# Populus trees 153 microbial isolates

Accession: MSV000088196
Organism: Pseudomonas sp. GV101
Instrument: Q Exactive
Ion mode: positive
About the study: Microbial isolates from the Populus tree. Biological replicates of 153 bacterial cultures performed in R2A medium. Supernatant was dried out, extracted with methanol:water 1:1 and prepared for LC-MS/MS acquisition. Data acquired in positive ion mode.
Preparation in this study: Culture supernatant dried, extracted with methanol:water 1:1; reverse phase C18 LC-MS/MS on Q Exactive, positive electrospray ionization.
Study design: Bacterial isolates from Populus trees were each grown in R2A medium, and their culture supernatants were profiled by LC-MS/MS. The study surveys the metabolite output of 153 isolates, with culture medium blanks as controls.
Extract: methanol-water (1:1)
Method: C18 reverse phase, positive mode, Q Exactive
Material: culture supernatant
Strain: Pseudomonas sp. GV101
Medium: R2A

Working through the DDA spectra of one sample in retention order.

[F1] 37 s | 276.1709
120.0808 -> 4 C8H10N+
129.1023 -> 6 C6H13N2O+
136.0758 -> 3
138.0550 -> 11 C7H8NO2+
175.0867 -> 5 C10H11N2O+
203.0815 -> 5 C11H11N2O2+
231.1494 -> 10 C14H19N2O+
235.1079 -> 5
259.1443 -> 100 C15H19N2O2+
260.1478 -> 8
276.1708 -> 62 precursor
Annotation: C15H22N3O2+; most likely C15H21N3O2 as [M+H]+. No structure assigned.
Possible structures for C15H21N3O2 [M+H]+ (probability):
  0.39 3-(4-aminobutyl)-6-benzylpiperazine-2,5-dione, NCCCCC1NC(=O)C(Cc2ccccc2)NC1=O
  0.61 none of these

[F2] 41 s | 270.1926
182.1655 -> 1
183.1494 -> 3 C10H19N2O+
210.1602 -> 2 C11H20N3O+
211.1443 -> 41 C11H19N2O2+
212.1479 -> 3
228.9788 -> 2
253.1661 -> 14 C12H21N4O2+
270.1927 -> 100 precursor
Annotation: C12H24N5O2+; most likely C12H23N5O2 as [M+H]+. No structure assigned.
Possible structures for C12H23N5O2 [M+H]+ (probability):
  0.42 cyclo(L-Leu-Arg), CC(C)CC1NC(=O)C(CCCNC(=N)N)NC1=O
  0.04 CCC(C)C1NC(=O)C(CCCNC(=N)N)NC1=O (in silico)
  0.54 none of these

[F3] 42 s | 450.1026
178.0726 -> 30 C7H8N5O+
206.0676 -> 11 C8H8N5O2+
238.0938 -> 100 C9H12N5O3+
239.0978 -> 5
330.2141 -> 10
Annotation: C14H21N5O10P+; most likely C14H20N5O10P as [M+H]+. No structure assigned.

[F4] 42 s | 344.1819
102.0551 -> 30 C4H8NO2+
127.0868 -> 15 C6H11N2O+
129.1024 -> 9 C6H13N2O+
130.0500 -> 10 C5H8NO3+
134.0450 -> 12 C4H8NO4+
148.0606 -> 35 C5H10NO4+
155.0817 -> 11 C7H11N2O2+
169.1338 -> 24 C9H17N2O+
183.1131 -> 25 C9H15N2O2+
183.1496 -> 8 C10H19N2O+
197.0923 -> 96 C9H13N2O3+
197.1287 -> 15 C10H17N2O2+
198.0960 -> 5
199.1079 -> 90 C9H15N2O3+
200.1118 -> 5
211.1081 -> 7 C10H15N2O3+
211.1445 -> 8 C11H19N2O2+
215.1393 -> 4 C10H19N2O3+
227.1030 -> 100 C10H15N2O4+
228.1066 -> 5
229.1187 -> 49 C10H17N2O4+
231.0980 -> 83 C9H15N2O5+
232.1016 -> 5
245.1138 -> 16 C10H17N2O5+
247.1114 -> 24
247.1292 -> 13 C10H19N2O5+
326.1713 -> 5 C15H24N3O5+
344.1822 -> 42 precursor
Annotation: C15H26N3O6+; most likely C15H25N3O6 as [M+H]+. No structure assigned. Likely class: Carboxylic acids and derivatives.
Possible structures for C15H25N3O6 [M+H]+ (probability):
  0.43 Pro-Glu-Val, CC(C)C(NC(=O)C(CCC(=O)O)NC(=O)C1CCCN1)C(=O)O
  0.57 none of these

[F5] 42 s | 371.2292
102.0550 -> 1
109.0286 -> 5 C6H5O2+
110.0715 -> 4 C5H8N3+
116.0707 -> 2 C5H10NO2+
128.0708 -> 1
129.0658 -> 2 C5H9N2O2+
129.1024 -> 23 C6H13N2O+
130.0864 -> 26 C6H12NO2+
136.0618 -> 2
147.1130 -> 40 C6H15N2O2+
148.1161 -> 2
156.0771 -> 1
169.1335 -> 3 C9H17N2O+
175.1191 -> 2 C6H15N4O2+
183.1493 -> 2
197.1287 -> 14 C10H17N2O2+
213.1236 -> 1
225.1234 -> 3 C11H17N2O3+
260.1967 -> 2 C12H26N3O3+
272.1603 -> 2 C12H22N3O4+
339.1308 -> 4
371.2292 -> 100 precursor
Annotation: C17H31N4O5+; most likely C17H30N4O5 as [M+H]+. No structure assigned.
Possible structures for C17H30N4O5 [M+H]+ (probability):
  0.24 Pyroglutamylisoleucyllysine, CCC(C)C(NC(=O)C1CCC(=O)N1)C(=O)NC(CCCCN)C(=O)O
  0.18 PyroGlu-Leu-Lys, CC(C)CC(NC(=O)C1CCC(=O)N1)C(=O)NC(CCCCN)C(=O)O
  0.58 none of these

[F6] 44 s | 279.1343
110.0714 -> 1
115.0868 -> 8 C5H11N2O+
116.0707 -> 4 C5H10NO2+
120.0807 -> 1 C8H10N+
123.0805 -> 1 C8H11O+
127.0390 -> 1 C6H7O3+
129.1024 -> 3 C6H13N2O+
130.0864 -> 1 C6H12NO2+
136.0759 -> 6 C8H10NO+
149.0237 -> 3 C8H5O3+
162.0917 -> 1 C10H12NO+
164.9848 -> 1
165.0549 -> 4 C9H9O3+
182.0814 -> 12 C9H12NO3+
208.0971 -> 2 C11H14NO3+
215.0852 -> 1
215.9121 -> 3
233.1287 -> 11 C13H17N2O2+
233.9224 -> 2
234.1336 -> 1
235.0832 -> 1
237.1217 -> 2
239.0896 -> 1
243.1347 -> 1
261.0875 -> 2
261.1239 -> 4 C14H17N2O3+
261.1504 -> 1
279.1343 -> 100 precursor
Annotation: C14H19N2O4+; most likely C14H18N2O4 as [M+H]+. No structure assigned.
Possible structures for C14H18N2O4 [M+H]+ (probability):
  0.47 prolyltyrosine, O=C(O)C(Cc1ccc(O)cc1)NC(=O)C1CCCN1
  0.53 none of these

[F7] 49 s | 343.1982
102.0551 -> 9 C4H8NO2+
127.0867 -> 52 C6H11N2O+
129.1023 -> 5 C6H13N2O+
130.0501 -> 4 C5H8NO3+
143.1183 -> 4 C7H15N2O+
148.0606 -> 12 C5H10NO4+
155.0817 -> 100 C7H11N2O2+
156.0852 -> 5
169.1338 -> 7 C9H17N2O+
171.1131 -> 5 C8H15N2O2+
183.1132 -> 4
183.1495 -> 16 C10H19N2O+
189.1236 -> 12 C8H17N2O3+
197.0923 -> 29 C9H13N2O3+
197.1286 -> 6 C10H17N2O2+
199.1078 -> 6 C9H15N2O3+
211.1079 -> 4 C10H15N2O3+
211.1443 -> 13 C11H19N2O2+
227.1031 -> 6 C10H15N2O4+
231.0979 -> 66 C9H15N2O5+
240.1709 -> 14 C12H22N3O2+
244.9512 -> 3
245.1135 -> 4 C10H17N2O5+
247.1114 -> 8
253.0810 -> 5
268.1660 -> 19 C13H22N3O3+
286.1765 -> 4
343.1979 -> 15 precursor
Annotation: C15H27N4O5+; most likely C15H26N4O5 as [M+H]+. No structure assigned.

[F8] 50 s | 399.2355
110.0714 -> 1 C5H8N3+
112.0871 -> 1 C5H10N3+
113.0709 -> 1 C5H9N2O+
115.0867 -> 2 C5H11N2O+
116.0707 -> 3 C5H10NO2+
129.0660 -> 1
129.1024 -> 1 C6H13N2O+
155.0817 -> 2 C7H11N2O2+
156.0771 -> 1 C6H10N3O2+
157.0975 -> 1
158.0927 -> 17 C6H12N3O2+
166.0535 -> 3 C11H6N2+•
175.1192 -> 12 C6H15N4O2+
197.1286 -> 4 C10H17N2O2+
207.1131 -> 1 C11H15N2O2+
225.1240 -> 1 C11H17N2O3+
268.1659 -> 1 C13H22N3O3+
269.1249 -> 1 C11H17N4O4+
311.2083 -> 3 C15H27N4O3+
315.1342 -> 1
339.2031 -> 3 C16H27N4O4+
357.2135 -> 2 C16H29N4O5+
363.1559 -> 1
381.2242 -> 1
382.2093 -> 4 C17H28N5O5+
399.2357 -> 100 precursor
Annotation: C17H31N6O5+; most likely C17H30N6O5 as [M+H]+. No structure assigned.

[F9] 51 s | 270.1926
182.1652 -> 1
183.1492 -> 3 C10H19N2O+
210.1601 -> 2 C11H20N3O+
211.1441 -> 39 C11H19N2O2+
212.1476 -> 2
253.1659 -> 14 C12H21N4O2+
270.1924 -> 100 precursor
Annotation: C12H24N5O2+; most likely C12H23N5O2 as [M+H]+. No structure assigned.
Possible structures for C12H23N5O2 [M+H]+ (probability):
  0.43 cyclo(L-Leu-Arg), CC(C)CC1NC(=O)C(CCCNC(=N)N)NC1=O
  0.04 CCC(C)C1NC(=O)C(CCCNC(=N)N)NC1=O (in silico)
  0.53 none of these

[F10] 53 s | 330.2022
136.0619 -> 3
183.1494 -> 14 C10H19N2O+
199.1078 -> 9 C9H15N2O3+
211.1443 -> 12 C11H19N2O2+
217.1186 -> 100 C9H17N2O4+
218.1222 -> 5
312.1918 -> 3
330.2022 -> 10 precursor
Annotation: C15H28N3O5+; most likely C15H27N3O5 as [M+H]+. No structure assigned.
Possible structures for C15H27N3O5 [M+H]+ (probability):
  0.30 Ile-Pro-Thr, CCC(C)C(N)C(=O)N1CCCC1C(=O)NC(C(=O)O)C(C)O
  0.17 Leu-Pro-Thr, CC(C)CC(N)C(=O)N1CCCC1C(=O)NC(C(=O)O)C(C)O
  0.53 none of these

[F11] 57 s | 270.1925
118.0863 -> 29 C5H12NO2+
183.1130 -> 100 C9H15N2O2+
184.1164 -> 6
211.1080 -> 11
211.1443 -> 30 C11H19N2O2+
229.1186 -> 48
230.1222 -> 4
253.1661 -> 11 C12H21N4O2+
270.1927 -> 79 precursor
Annotation: C12H24N5O2+; most likely C12H23N5O2 as [M+H]+. No structure assigned.
Possible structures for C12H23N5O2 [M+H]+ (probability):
  0.50 cyclo(L-Leu-Arg), CC(C)CC1NC(=O)C(CCCNC(=N)N)NC1=O
  0.06 CCC(C)C1NC(=O)C(CCCNC(=N)N)NC1=O (in silico)
  0.44 none of these

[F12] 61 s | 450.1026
178.0725 -> 26 C7H8N5O+
206.0674 -> 10 C8H8N5O2+
238.0937 -> 100 C9H12N5O3+
239.0978 -> 6
Annotation: The ion is C14H21N5O10P+.
